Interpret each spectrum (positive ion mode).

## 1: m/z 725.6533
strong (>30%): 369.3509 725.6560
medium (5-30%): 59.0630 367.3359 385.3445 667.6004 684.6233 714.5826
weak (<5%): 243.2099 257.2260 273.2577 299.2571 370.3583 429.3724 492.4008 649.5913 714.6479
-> Ion formula C47H85N2O3+; adduct and structure open. Another ion of the same compound would help confirm this. Observed at 10.1 min.
Peak formulas, by exact mass: 725.6560 precursor; 684.6233 C45H82NO3+ (C2H3N lost); 667.6004 C45H79O3+ (C2H6N2 lost); 429.3724 C29H49O2+; 385.3445 C27H45O+; 369.3509 C27H45+; 367.3359 C27H43+

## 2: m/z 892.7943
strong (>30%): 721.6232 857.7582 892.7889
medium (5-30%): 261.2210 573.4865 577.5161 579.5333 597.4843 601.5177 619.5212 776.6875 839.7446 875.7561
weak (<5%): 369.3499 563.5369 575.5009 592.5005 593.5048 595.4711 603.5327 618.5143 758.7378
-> Ion formula C55H106NO7+; adduct and structure open. Observed at 9.6 min.
Peak formulas, by exact mass: 892.7889 precursor; 857.7582 C55H101O6+ (H2O + NH3 lost); 839.7446 C55H99O5+ (2 H2O + NH3 lost); 776.6875 C52H90NO3+; 721.6232 C44H83NO6+•; 579.5333 C37H71O4+; 577.5161 C37H69O4+; 575.5009 C37H67O4+; 261.2210 C18H29O+

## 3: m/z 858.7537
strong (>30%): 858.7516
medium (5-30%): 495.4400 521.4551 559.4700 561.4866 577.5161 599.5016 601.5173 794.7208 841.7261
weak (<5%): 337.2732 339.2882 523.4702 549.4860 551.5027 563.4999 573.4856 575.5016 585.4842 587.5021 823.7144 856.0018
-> Ion formula C54H100NO6+; adduct and structure open. Class: Glycerolipids. Observed at 10.1 min.
Peak formulas, by exact mass: 858.7516 precursor; 841.7261 C54H97O6+ (NH3 lost); 794.7208 C49H96NO6+ (C5H4 lost); 601.5173 C39H69O4+; 599.5016 C39H67O4+; 587.5021 C38H67O4+; 585.4842 C38H65O4+; 577.5161 C37H69O4+; 575.5016 C37H67O4+; 573.4856 C37H65O4+; 563.4999 C36H67O4+; 561.4866 C36H65O4+; 559.4700 C36H63O4+; 549.4860 C35H65O4+; 523.4702 C33H63O4+; 521.4551 C33H61O4+; 495.4400 C31H59O4+

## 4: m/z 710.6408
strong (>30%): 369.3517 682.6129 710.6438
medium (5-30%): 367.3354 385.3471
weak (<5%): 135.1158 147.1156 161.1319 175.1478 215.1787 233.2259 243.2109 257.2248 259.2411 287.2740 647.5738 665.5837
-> Ion formula C47H84NO3+; adduct and structure open. Class: Steroids and steroid derivatives. Observed at 9.9 min.
Peak formulas, by exact mass: 710.6438 precursor; 682.6129 C45H80NO3+ (C2H4 lost); 665.5837 C45H77O3+ (C2H7N lost); 385.3471 C27H45O+; 369.3517 C27H45+; 367.3354 C27H43+; 161.1319 C12H17+

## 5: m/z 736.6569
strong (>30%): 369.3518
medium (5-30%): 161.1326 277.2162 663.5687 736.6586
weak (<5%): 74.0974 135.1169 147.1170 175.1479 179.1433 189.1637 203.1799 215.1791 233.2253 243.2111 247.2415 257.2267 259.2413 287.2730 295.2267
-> Likely formula C49H82O3 ([M+NH4]+, ion C49H86NO3+). Class: Steroids and steroid derivatives. Observed at 9.5 min.
Peak formulas, by exact mass: 736.6586 precursor; 663.5687 C45H75O3+ (C4H11N lost); 369.3518 C27H45+; 295.2267 C18H31O3+; 277.2162 C18H29O2+; 161.1326 C12H17+; 147.1170 C11H15+
Structure candidates for C49H82O3 [M+NH4]+, most likely first: 0.24 CCCCCc1oc(CCCCCCCCCCC(=O)OC2CCC3(C)C(=CCC4C3CCC3(C)C(C(C)CCCC(C)C)CCC43)C2)c(C)c1C; 0.05 CCCc1oc(CCCCCCCCCCCCC(=O)OC2CCC3(C)C(=CCC4C3CCC3(C)C(C(C)CCCC(C)C)CCC43)C2)c(C)c1C; 0.71 none of these

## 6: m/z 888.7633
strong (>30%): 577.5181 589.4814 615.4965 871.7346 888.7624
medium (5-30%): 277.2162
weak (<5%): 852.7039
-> Likely formula C55H98O7 ([M+NH4]+, ion C55H102NO7+). Class: Glycerolipids. Observed at 9.5 min.
Peak formulas, by exact mass: 888.7624 precursor; 871.7346 C55H99O7+ (NH3 lost); 615.4965 C39H67O5+; 589.4814 C37H65O5+; 577.5181 C37H69O4+; 277.2162 C18H29O2+

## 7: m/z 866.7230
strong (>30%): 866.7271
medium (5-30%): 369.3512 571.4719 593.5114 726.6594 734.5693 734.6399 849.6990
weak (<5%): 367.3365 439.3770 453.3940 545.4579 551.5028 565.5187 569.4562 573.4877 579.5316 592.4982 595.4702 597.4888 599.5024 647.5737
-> Ion formula C55H96NO6+; adduct and structure open. Class: Glycerolipids. Observed at 9.7 min.
Peak formulas, by exact mass: 866.7271 precursor; 849.6990 C55H93O6+ (NH3 lost); 726.6594 C44H88NO6+; 647.5737 C45H75O2+; 599.5024 C39H67O4+; 597.4888 C39H65O4+; 595.4702 C39H63O4+; 593.5114 C37H69O5+; 579.5316 C37H71O4+; 573.4877 C37H65O4+; 571.4719 C37H63O4+; 569.4562 C37H61O4+; 565.5187 C36H69O4+; 551.5028 C35H67O4+; 453.3940 C28H53O4+; 439.3770 C27H51O4+; 369.3512 C27H45+; 367.3365 C27H43+

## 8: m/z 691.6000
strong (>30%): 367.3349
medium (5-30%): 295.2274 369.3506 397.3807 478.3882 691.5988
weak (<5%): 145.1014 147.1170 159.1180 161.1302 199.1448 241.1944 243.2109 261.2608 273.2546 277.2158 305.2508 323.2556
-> Likely formula C47H78O3 ([M+H]+, ion C47H79O3+). Class: Steroids and steroid derivatives. Observed at 9.8 min.
Peak formulas, by exact mass: 691.5988 precursor; 397.3807 C29H49+; 369.3506 C27H45+; 367.3349 C27H43+; 295.2274 C18H31O3+; 277.2158 C18H29O2+

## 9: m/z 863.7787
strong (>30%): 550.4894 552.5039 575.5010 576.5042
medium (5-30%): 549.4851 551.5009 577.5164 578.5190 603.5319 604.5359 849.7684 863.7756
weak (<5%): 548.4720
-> Ion formula C53H103N2O6+; adduct and structure open. Another ion of the same compound would help confirm this. Observed at 10.4 min.
Peak formulas, by exact mass: 863.7756 precursor; 849.7684 C52H101N2O6+ (CH2 lost); 551.5009 C35H67O4+

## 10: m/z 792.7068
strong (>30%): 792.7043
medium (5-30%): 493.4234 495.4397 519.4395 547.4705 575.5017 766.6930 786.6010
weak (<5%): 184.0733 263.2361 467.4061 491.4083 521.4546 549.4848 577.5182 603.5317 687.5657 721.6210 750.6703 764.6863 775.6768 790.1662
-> Ion formula C49H94NO6+; adduct and structure open. Class: Glycerolipids. Observed at 9.9 min.
Peak formulas, by exact mass: 792.7043 precursor; 766.6930 C47H92NO6+ (C2H2 lost); 603.5317 C39H71O4+; 577.5182 C37H69O4+; 575.5017 C37H67O4+; 549.4848 C35H65O4+; 547.4705 C35H63O4+; 521.4546 C33H61O4+; 519.4395 C33H59O4+; 495.4397 C31H59O4+; 493.4234 C31H57O4+; 467.4061 C29H55O4+

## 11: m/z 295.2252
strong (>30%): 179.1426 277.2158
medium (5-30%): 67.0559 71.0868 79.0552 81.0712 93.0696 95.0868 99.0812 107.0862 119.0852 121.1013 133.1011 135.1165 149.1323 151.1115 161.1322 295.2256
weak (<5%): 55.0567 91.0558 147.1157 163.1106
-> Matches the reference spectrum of FA 18:3;O: C18H30O3, ion [M+H]+. Compound class: fatty acid. Observed at 9.5 min.
Peak formulas, by exact mass: 295.2256 precursor; 277.2158 C18H29O2+ (H2O lost); 179.1426 C12H19O+; 163.1106 C11H15O+; 161.1322 C12H17+; 151.1115 C10H15O+; 149.1323 C11H17+; 147.1157 C11H15+; 135.1165 C10H15+; 133.1011 C10H13+; 121.1013 C9H13+; 119.0852 C9H11+; 107.0862 C8H11+; 99.0812 C6H11O+; 93.0696 C7H9+

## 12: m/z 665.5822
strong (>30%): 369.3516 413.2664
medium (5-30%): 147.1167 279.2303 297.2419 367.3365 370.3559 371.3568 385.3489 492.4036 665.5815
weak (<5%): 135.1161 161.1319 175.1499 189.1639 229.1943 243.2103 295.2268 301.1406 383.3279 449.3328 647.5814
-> Lipid CE 18:2;O (C45H76O3, [M+H]+); chains and positions are not fixed. Observed at 9.9 min.
Peak formulas, by exact mass: 665.5815 precursor; 369.3516 C27H45+; 367.3365 C27H43+; 297.2419 C18H33O3+; 279.2303 C18H31O2+; 161.1319 C12H17+; 147.1167 C11H15+; 135.1161 C10H15+

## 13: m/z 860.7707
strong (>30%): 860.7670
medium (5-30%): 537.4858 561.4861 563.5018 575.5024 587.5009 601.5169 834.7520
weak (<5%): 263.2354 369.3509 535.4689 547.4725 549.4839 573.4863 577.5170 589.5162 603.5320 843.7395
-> Ion formula C54H102NO6+; adduct and structure open. Class: Glycerolipids. Observed at 10.3 min.
Peak formulas, by exact mass: 860.7670 precursor; 843.7395 C54H99O6+ (NH3 lost); 834.7520 C52H100NO6+ (C2H2 lost); 603.5320 C39H71O4+; 601.5169 C39H69O4+; 589.5162 C38H69O4+; 587.5009 C38H67O4+; 577.5170 C37H69O4+; 575.5024 C37H67O4+; 573.4863 C37H65O4+; 563.5018 C36H67O4+; 561.4861 C36H65O4+; 549.4839 C35H65O4+; 547.4725 C35H63O4+; 537.4858 C34H65O4+; 535.4689 C34H63O4+

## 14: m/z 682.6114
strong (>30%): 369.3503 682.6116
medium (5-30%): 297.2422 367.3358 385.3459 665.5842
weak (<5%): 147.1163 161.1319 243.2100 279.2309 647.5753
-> Ion formula C45H80NO3+; adduct and structure open. Class: Steroids and steroid derivatives. Observed at 9.9 min.
Peak formulas, by exact mass: 682.6116 precursor; 665.5842 C45H77O3+ (NH3 lost); 385.3459 C27H45O+; 369.3503 C27H45+; 367.3358 C27H43+; 297.2422 C18H33O3+

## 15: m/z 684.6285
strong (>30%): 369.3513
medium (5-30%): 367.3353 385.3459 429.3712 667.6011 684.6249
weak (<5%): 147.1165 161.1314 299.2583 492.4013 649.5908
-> Ion formula C45H82NO3+; adduct and structure open. Class: Steroids and steroid derivatives. Observed at 10.1 min.
Peak formulas, by exact mass: 684.6249 precursor; 667.6011 C45H79O3+ (NH3 lost); 429.3712 C29H49O2+; 385.3459 C27H45O+; 369.3513 C27H45+; 367.3353 C27H43+

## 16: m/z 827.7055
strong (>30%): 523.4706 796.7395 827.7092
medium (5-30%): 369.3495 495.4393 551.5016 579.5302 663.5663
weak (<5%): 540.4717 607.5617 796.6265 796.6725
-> Ion formula probably C51H96NaO6+. Observed at 10.4 min.

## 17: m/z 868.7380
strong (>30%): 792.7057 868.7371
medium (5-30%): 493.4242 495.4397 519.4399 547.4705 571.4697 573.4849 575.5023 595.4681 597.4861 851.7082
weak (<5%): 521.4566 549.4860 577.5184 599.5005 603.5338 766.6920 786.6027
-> Ion formula C55H98NO6+; adduct and structure open. Class: Glycerolipids. Observed at 9.9 min.
Peak formulas, by exact mass: 868.7371 precursor; 851.7082 C55H95O6+ (NH3 lost); 792.7057 C49H94NO6+ (C6H4 lost); 766.6920 C47H92NO6+; 603.5338 C39H71O4+; 599.5005 C39H67O4+; 597.4861 C39H65O4+; 595.4681 C39H63O4+; 575.5023 C37H67O4+; 573.4849 C37H65O4+; 571.4697 C37H63O4+; 547.4705 C35H63O4+; 521.4566 C33H61O4+; 519.4399 C33H59O4+; 495.4397 C31H59O4+; 493.4242 C31H57O4+

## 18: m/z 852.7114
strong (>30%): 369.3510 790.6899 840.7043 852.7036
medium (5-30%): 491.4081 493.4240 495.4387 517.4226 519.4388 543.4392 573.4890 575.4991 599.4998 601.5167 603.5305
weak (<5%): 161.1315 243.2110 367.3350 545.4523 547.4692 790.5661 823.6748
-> Unknown. Observed at 9.7 min.

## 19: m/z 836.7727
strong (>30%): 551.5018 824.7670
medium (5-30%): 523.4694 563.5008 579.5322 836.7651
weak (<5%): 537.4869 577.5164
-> Ion formula C52H102NO6+; adduct and structure open. Class: Glycerolipids. Observed at 10.6 min.
Peak formulas, by exact mass: 836.7651 precursor; 579.5322 C37H71O4+; 563.5008 C36H67O4+; 551.5018 C35H67O4+; 537.4869 C34H65O4+; 523.4694 C33H63O4+

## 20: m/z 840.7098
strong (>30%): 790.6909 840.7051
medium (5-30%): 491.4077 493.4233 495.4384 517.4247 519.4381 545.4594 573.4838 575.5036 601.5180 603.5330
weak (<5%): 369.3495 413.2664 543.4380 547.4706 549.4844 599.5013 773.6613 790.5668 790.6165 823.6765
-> Ion formula C53H94NO6+; adduct and structure open. Class: Glycerolipids. Observed at 9.7 min.
Peak formulas, by exact mass: 840.7051 precursor; 790.6909 C49H92NO6+ (C4H2 lost); 603.5330 C39H71O4+; 601.5180 C39H69O4+; 599.5013 C39H67O4+; 575.5036 C37H67O4+; 573.4838 C37H65O4+; 547.4706 C35H63O4+; 519.4381 C33H59O4+; 517.4247 C33H57O4+; 495.4384 C31H59O4+; 493.4233 C31H57O4+; 491.4077 C31H55O4+; 413.2664 C26H37O4+

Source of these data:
Species: Homo sapiens
Study design: Human plasma lipidomics after dietary interventions: a saturated versus monounsaturated fat diet for 4 weeks, or overfeeding for 2 weeks. Runs are mostly individual plasma samples plus reference pooled samples.
Run details: material: plasma
Title: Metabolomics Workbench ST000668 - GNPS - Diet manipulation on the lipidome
